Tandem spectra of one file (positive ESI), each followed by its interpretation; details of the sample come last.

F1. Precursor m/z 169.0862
70.0656 33
75.0065 23
79.0545 55 C6H7+ loss of C3H6O3
81.0701 392 C6H9+ loss of C3H4O3
109.0650 999 C7H9O+ loss of C2H4O2
110.0687 36
110.0972 27
111.0443 294 C6H7O2+ loss of C3H6O
111.0803 35
123.0806 452 C8H11O+ loss of CH2O2
123.1173 34
127.0755 118 C7H11O2+ loss of C2H2O
128.0197 43
136.0755 32
138.0920 52
141.0912 41 C8H13O2+ loss of CO
151.0389 34
151.0754 59 C9H11O2+ loss of H2O
169.0872 180 C9H13O3+ precursor
Call: Composition C9H13O3+; not identified further. Confidence 1.00. Eluted at 2.9 min.

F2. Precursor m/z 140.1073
55.0548 54 C4H7+ loss of C4H7NO
59.9968 17
60.0008 15
64.8936 15
81.0701 19 C6H9+ loss of C2H5NO
84.0445 74 C4H6NO+ loss of C4H8
95.0856 137 C7H11+ loss of CH3NO
97.1018 27 C7H13+ loss of HNCO
98.0603 103 C5H8NO+ loss of C3H6
98.0963 43 C6H12N+ loss of C2H2O
105.8885 17
123.0808 67 C8H11O+ loss of NH3
140.1074 999 C8H14NO+ precursor
Call: Composition C8H14NO+; not identified further. Confidence 0.98. Eluted at 3.0 min.

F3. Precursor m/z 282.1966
52.9324 27
70.0655 304 C4H8N+
109.0762 69 C6H9N2+
123.0919 999 C7H11N2+
124.0950 34
172.1122 48 C12H14N+
186.1279 310 C13H16N+ loss of C5H8N2
193.0966 35
255.1853 257 C17H23N2+ loss of HCN
282.1948 87 C18H24N3+ precursor
Call: Composition C18H24N3+; not identified further. Confidence 0.96. Eluted at 3.0 min.

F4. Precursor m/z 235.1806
70.0654 33 C4H8N+
84.0809 33 C5H10N+
86.0602 21
86.0965 38 C5H12N+
94.0652 15
97.0648 30 C6H9O+
98.0603 14
101.0598 27
105.0698 35 C8H9+
107.0857 13
108.0443 42 C6H6NO+
120.0807 15
122.0601 16
122.0965 26 C8H12N+
134.0973 13
136.0760 21
148.0759 19
150.0911 28 C9H12NO+ loss of C5H11N
161.0707 23
162.0919 58 C10H12NO+ loss of C4H11N
175.0989 18
176.1070 42 C11H14NO+ loss of C3H9N
189.1027 21
190.0861 17
190.1231 32 C12H16NO+ loss of C2H7N
191.1172 14
193.1341 23 C11H17N2O+ loss of C3H6
206.1542 84 C13H20NO+ loss of CH3N
207.1504 13
217.0969 34
217.1341 39
217.1702 20
218.1183 44
218.1541 561 C14H20NO+ loss of NH3
219.1569 39
235.1807 999 C14H23N2O+ precursor
Call: Ion C14H23N2O+, likely [M+H]+ of C14H22N2O; structure open. Confidence 0.85. Eluted at 3.0 min.

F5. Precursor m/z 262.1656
57.0341 251 C3H5O+
70.0655 70
85.0284 37
85.0652 42 C5H9O+
96.0445 50
97.0651 74 C6H9O+
99.0440 36
99.0806 999 C6H11O+
100.0759 56
101.0598 158 C5H9O2+
107.0855 71 C8H11+
109.0648 162 C7H9O+
109.1023 42 C8H13+
111.0807 99 C7H11O+
113.0599 414 C6H9O2+
120.0812 57
121.1010 45 C9H13+
123.0804 78 C8H11O+
125.0970 51 C8H13O+
127.0756 707 C7H11O2+
135.0248 37
139.0767 36
139.1122 44 C9H15O+
167.1066 93 C10H15O2+ loss of C2H9NO3
169.0865 360 C9H13O3+ loss of C3H11NO2
176.0028 37
181.1229 90 C11H17O2+ loss of CH7NO3
185.1174 45 C10H17O3+ loss of C2H7NO2
202.0867 92
203.0895 66
209.1176 46 C12H17O3+ loss of 2 H2O + NH3
217.1342 37
219.1517 59
245.1660 63
Call: Ion C12H24NO5+, likely [M+NH4]+ of C12H20O5; structure open. Confidence 0.95. Eluted at 3.0 min.

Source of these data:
Sample origin: Homo sapiens
Acquired on: Q Exactive
Study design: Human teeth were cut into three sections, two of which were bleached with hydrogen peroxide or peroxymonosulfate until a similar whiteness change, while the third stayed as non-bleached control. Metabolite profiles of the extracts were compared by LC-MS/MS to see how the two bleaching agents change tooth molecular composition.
Material: tooth crown (enamel and dentin)
Treatment: hydrogen peroxide bleaching
Method: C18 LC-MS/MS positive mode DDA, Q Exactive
Dataset: phase 3 300 human teeth samples
